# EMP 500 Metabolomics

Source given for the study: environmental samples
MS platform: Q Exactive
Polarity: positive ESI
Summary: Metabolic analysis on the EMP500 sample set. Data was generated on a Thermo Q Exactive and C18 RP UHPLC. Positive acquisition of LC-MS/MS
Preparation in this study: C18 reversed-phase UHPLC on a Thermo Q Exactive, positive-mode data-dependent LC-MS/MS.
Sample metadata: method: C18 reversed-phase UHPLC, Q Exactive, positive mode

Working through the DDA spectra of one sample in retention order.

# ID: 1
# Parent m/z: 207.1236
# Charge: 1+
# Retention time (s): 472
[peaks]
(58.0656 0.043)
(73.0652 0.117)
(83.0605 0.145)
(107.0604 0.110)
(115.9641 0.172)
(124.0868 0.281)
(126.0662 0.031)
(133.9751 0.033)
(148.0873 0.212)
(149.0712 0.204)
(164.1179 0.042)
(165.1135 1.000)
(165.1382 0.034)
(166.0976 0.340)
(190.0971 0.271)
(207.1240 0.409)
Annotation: Ion formula C10H15N4O+; adduct and structure open.
Peaks: 207.1240 precursor; 190.0971 C10H12N3O+ loss of NH3; 166.0976 C8H12N3O+ loss of C2H3N; 165.1135 C8H13N4+ loss of C2H2O; 164.1179 C9H14N3+ loss of HNCO; 149.0712 C8H9N2O+ loss of C2H6N2; 148.0873 C8H10N3+ loss of C2H5NO; 124.0868 C6H10N3+ loss of C4H5NO; 107.0604 C6H7N2+; 83.0605 C4H7N2+; 73.0652 C4H9O+; 58.0656 C3H8N+

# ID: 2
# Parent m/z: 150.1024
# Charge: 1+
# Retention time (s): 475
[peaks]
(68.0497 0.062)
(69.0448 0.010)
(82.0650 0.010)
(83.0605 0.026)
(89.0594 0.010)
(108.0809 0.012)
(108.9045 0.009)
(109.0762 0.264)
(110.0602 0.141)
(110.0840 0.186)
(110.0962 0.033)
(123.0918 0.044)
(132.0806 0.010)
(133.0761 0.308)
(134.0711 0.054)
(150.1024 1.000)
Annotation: Ion formula C8H12N3+; adduct and structure open.
Peaks: 150.1024 precursor; 134.0711 C7H8N3+ loss of CH4; 133.0761 C8H9N2+ loss of NH3; 123.0918 C7H11N2+ loss of HCN; 110.0962 C7H12N+ loss of CN2; 109.0762 C6H9N2+ loss of C2H3N; 83.0605 C4H7N2+ loss of C4H5N; 68.0497 C4H6N+ loss of C4H6N2

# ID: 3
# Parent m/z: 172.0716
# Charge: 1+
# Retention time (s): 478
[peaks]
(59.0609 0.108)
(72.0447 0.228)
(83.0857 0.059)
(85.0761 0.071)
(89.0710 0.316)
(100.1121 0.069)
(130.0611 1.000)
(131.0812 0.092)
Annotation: Likely formula C6H9N3O3 ([M+H]+, ion C6H10N3O3+).
Possible structures for C6H9N3O3 [M+H]+ (probability): CC(=O)NC1CNC(=O)NC1=O (in silico): 0.09; N-(4-methyl-2,5-dioxoimidazolidin-4-yl)acetamide, CC(=O)NC1(C)NC(=O)NC1=O: 0.08; N-[(2,5-dioxoimidazolidin-4-yl)methyl]acetamide, CC(=O)NCC1NC(=O)NC1=O: 0.07; N-(3-methyl-2,5-dioxoimidazolidin-4-yl)acetamide, CC(=O)NC1C(=O)NC(=O)N1C: 0.05; something else: 0.71
Peaks: 130.0611 C4H8N3O2+ loss of C2H2O; 89.0710 C3H9N2O+ loss of C3HNO2; 85.0761 C4H9N2+ loss of C2HNO3; 72.0447 C3H6NO+; 59.0609 C2H7N2+

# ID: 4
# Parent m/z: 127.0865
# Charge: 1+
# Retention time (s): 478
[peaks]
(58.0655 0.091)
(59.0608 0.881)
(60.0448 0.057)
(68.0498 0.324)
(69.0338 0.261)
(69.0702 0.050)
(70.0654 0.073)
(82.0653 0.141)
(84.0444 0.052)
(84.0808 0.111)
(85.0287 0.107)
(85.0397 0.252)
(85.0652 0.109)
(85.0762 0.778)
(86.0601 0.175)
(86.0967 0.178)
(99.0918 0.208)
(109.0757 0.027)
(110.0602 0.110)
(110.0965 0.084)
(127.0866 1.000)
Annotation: Ion formula C6H11N2O+; adduct and structure open.
Peaks: 127.0866 precursor; 110.0602 C6H8NO+ loss of NH3; 99.0918 C5H11N2+ loss of CO; 86.0601 C4H8NO+ loss of C2H3N; 85.0762 C4H9N2+ loss of C2H2O; 85.0652 C5H9O+ loss of CH2N2; 85.0397 C3H5N2O+ loss of C3H6; 84.0808 C5H10N+ loss of HNCO; 84.0444 C4H6NO+ loss of C2H5N; 82.0653 C5H8N+ loss of CH3NO; 70.0654 C4H8N+ loss of C2H3NO; 69.0702 C5H9+ loss of CH2N2O; 69.0338 C4H5O+ loss of C2H6N2; 68.0498 C4H6N+ loss of C2H5NO; 60.0448 C2H6NO+ loss of C4H5N; 59.0608 C2H7N2+ loss of C4H4O; 58.0655 C3H8N+ loss of C3H3NO

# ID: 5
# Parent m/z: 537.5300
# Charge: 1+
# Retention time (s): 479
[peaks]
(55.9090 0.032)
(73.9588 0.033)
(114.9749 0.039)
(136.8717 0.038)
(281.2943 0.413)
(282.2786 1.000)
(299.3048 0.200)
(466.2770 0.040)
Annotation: Unassigned.

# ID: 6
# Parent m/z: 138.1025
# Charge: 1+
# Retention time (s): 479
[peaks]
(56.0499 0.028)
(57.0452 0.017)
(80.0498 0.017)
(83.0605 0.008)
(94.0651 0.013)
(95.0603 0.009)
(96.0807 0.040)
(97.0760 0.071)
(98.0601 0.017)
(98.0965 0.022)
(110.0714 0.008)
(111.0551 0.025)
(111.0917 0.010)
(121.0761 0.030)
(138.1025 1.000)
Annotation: Ion formula C7H12N3+; adduct and structure open.
Peaks: 138.1025 precursor; 121.0761 C7H9N2+ loss of NH3; 111.0917 C6H11N2+ loss of HCN; 110.0714 C5H8N3+ loss of C2H4; 98.0965 C6H12N+ loss of CN2; 97.0760 C5H9N2+ loss of C2H3N; 96.0807 C6H10N+ loss of CH2N2; 95.0603 C5H7N2+ loss of C2H5N; 94.0651 C6H8N+ loss of CH4N2; 83.0605 C4H7N2+ loss of C3H5N; 80.0498 C5H6N+ loss of C2H6N2; 57.0452 C2H5N2+ loss of C5H7N; 56.0499 C3H6N+ loss of C4H6N2

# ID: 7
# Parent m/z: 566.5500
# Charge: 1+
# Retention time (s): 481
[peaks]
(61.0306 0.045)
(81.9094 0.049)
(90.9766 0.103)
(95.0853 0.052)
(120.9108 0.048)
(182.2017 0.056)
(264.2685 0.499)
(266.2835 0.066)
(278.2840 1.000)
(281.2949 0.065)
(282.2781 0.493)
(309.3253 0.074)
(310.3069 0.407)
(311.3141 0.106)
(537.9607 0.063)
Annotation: Fragments are those of a ceramide. Mass fits Cer 36:1;O2, C36H71NO3, as [M+H]+. Only the total of carbons and double bonds is known.
Peaks: 282.2781 C18H36NO+; 278.2840 C19H36N+; 266.2835 C18H36N+; 264.2685 C18H34N+; 95.0853 C7H11+

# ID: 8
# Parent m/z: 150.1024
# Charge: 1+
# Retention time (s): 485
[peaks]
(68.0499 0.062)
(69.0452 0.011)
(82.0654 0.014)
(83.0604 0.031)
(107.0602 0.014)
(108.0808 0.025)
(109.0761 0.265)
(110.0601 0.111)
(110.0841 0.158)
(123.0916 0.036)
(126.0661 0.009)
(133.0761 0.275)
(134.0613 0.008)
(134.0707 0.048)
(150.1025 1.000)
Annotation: Ion formula C8H12N3+; adduct and structure open.
Peaks: 150.1025 precursor; 134.0707 C7H8N3+ loss of CH4; 133.0761 C8H9N2+ loss of NH3; 123.0916 C7H11N2+ loss of HCN; 109.0761 C6H9N2+ loss of C2H3N; 108.0808 C7H10N+ loss of CH2N2; 107.0602 C6H7N2+ loss of C2H5N; 83.0604 C4H7N2+ loss of C4H5N; 82.0654 C5H8N+ loss of C3H4N2; 68.0499 C4H6N+ loss of C4H6N2

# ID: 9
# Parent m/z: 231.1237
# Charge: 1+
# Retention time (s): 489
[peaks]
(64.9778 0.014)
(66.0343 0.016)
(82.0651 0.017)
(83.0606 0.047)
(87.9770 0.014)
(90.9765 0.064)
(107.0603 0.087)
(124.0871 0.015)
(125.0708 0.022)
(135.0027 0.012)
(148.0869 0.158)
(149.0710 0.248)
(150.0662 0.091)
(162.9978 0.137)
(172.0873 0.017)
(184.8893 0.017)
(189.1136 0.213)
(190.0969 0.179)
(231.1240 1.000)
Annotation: Ion formula C12H15N4O+; adduct and structure open.
Peaks: 231.1240 precursor; 190.0969 C10H12N3O+ loss of C2H3N; 189.1136 C10H13N4+ loss of C2H2O; 172.0873 C10H10N3+ loss of C2H5NO; 150.0662 C7H8N3O+ loss of C5H7N; 149.0710 C8H9N2O+ loss of C4H6N2; 148.0869 C8H10N3+ loss of C4H5NO; 125.0708 C6H9N2O+; 124.0871 C6H10N3+; 107.0603 C6H7N2+; 83.0606 C4H7N2+; 82.0651 C5H8N+; 66.0343 C4H4N+

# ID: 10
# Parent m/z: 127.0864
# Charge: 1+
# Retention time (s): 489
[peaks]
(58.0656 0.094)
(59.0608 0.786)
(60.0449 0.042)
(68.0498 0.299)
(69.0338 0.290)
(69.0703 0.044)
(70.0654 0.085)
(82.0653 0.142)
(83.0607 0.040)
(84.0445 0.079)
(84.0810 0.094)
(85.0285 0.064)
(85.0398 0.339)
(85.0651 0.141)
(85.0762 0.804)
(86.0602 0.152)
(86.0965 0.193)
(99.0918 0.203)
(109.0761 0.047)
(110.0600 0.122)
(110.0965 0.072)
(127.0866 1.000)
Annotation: Ion formula C6H11N2O+; adduct and structure open.
Peaks: 127.0866 precursor; 110.0600 C6H8NO+ loss of NH3; 109.0761 C6H9N2+ loss of H2O; 99.0918 C5H11N2+ loss of CO; 86.0602 C4H8NO+ loss of C2H3N; 85.0762 C4H9N2+ loss of C2H2O; 85.0651 C5H9O+ loss of CH2N2; 85.0398 C3H5N2O+ loss of C3H6; 84.0810 C5H10N+ loss of HNCO; 84.0445 C4H6NO+ loss of C2H5N; 83.0607 C4H7N2+ loss of C2H4O; 82.0653 C5H8N+ loss of CH3NO; 70.0654 C4H8N+ loss of C2H3NO; 69.0703 C5H9+ loss of CH2N2O; 69.0338 C4H5O+ loss of C2H6N2; 68.0498 C4H6N+ loss of C2H5NO; 60.0449 C2H6NO+ loss of C4H5N; 59.0608 C2H7N2+ loss of C4H4O; 58.0656 C3H8N+ loss of C3H3NO

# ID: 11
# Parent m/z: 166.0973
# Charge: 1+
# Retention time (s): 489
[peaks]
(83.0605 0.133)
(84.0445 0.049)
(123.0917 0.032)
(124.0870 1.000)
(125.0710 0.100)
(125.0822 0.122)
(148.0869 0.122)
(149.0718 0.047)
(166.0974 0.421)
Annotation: Likely formula C8H11N3O ([M+H]+, ion C8H12N3O+).
Possible structures for C8H11N3O [M+H]+ (probability): N-(2,5-dimethylpyrimidin-4-yl)acetamide, CC(=O)Nc1nc(C)ncc1C (in silico): 0.09; CC(=O)Nc1cnc(C)nc1C (in silico): 0.04; CC(=O)Nc1nc(C)cnc1C (in silico): 0.04; something else: 0.83
Peaks: 166.0974 precursor; 149.0718 C8H9N2O+ loss of NH3; 148.0869 C8H10N3+ loss of H2O; 125.0710 C6H9N2O+ loss of C2H3N; 124.0870 C6H10N3+ loss of C2H2O; 84.0445 C4H6NO+ loss of C4H6N2; 83.0605 C4H7N2+ loss of C4H5NO

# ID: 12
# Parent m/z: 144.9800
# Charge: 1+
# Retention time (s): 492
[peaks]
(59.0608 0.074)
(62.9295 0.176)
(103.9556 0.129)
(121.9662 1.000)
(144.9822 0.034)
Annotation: Not annotated.

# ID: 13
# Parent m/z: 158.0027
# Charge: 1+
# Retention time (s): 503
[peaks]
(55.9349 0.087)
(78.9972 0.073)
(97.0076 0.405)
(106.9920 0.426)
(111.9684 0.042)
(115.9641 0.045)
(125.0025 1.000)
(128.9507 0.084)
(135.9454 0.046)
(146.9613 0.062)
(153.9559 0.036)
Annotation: No annotation.

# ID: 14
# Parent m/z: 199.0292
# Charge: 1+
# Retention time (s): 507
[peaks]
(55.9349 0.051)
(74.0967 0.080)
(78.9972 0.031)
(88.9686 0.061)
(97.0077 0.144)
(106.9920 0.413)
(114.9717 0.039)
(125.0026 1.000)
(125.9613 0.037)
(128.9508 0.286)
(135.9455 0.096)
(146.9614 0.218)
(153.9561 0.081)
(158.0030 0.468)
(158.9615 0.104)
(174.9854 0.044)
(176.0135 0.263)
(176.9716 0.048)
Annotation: No confident match or formula.

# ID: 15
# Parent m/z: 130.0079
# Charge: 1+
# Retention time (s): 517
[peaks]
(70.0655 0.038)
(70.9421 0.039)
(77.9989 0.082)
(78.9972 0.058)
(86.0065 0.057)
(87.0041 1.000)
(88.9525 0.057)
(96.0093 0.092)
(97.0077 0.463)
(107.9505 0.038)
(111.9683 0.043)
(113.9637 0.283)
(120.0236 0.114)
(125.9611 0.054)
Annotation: No confident match or formula.

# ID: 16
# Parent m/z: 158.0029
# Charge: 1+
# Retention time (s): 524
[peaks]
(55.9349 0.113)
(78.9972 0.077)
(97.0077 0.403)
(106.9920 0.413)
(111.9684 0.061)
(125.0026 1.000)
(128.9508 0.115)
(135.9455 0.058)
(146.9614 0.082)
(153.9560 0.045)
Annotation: No annotation.

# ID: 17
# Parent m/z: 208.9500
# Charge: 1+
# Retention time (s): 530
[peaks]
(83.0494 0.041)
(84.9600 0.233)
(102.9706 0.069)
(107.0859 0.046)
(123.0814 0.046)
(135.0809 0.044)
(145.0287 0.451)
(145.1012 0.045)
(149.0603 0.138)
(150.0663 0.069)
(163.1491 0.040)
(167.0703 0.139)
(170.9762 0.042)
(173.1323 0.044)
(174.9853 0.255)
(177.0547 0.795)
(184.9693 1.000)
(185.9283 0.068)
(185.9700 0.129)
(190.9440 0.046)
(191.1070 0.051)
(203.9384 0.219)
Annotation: No confident match or formula.

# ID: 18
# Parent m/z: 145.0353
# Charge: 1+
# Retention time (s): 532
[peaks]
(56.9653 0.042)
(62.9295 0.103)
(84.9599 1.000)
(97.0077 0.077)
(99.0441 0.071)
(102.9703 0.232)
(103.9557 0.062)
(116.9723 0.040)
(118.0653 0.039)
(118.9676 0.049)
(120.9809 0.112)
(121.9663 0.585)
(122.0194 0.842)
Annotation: Unassigned.

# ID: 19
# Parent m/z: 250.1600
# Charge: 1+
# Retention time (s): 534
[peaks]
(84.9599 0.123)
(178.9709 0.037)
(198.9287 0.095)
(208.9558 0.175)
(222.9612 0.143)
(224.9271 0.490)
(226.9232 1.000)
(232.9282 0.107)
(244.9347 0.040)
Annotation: No confident match or formula.

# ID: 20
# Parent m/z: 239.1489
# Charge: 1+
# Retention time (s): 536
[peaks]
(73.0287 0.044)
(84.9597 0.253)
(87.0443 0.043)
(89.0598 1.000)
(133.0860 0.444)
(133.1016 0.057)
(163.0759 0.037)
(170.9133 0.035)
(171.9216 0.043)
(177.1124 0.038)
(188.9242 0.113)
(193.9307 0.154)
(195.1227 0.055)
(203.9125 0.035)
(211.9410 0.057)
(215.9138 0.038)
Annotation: Likely formula C10H22O6 ([M+H]+, ion C10H23O6+). Class: Organooxygen compounds.
Possible structures for C10H22O6 [M+H]+ (probability): pentaethylene glycol, OCCOCCOCCOCCOCCO: 0.30; something else: 0.70
Peaks: 195.1227 C8H19O5+ loss of C2H4O; 89.0598 C4H9O2+; 87.0443 C4H7O2+; 73.0287 C3H5O2+
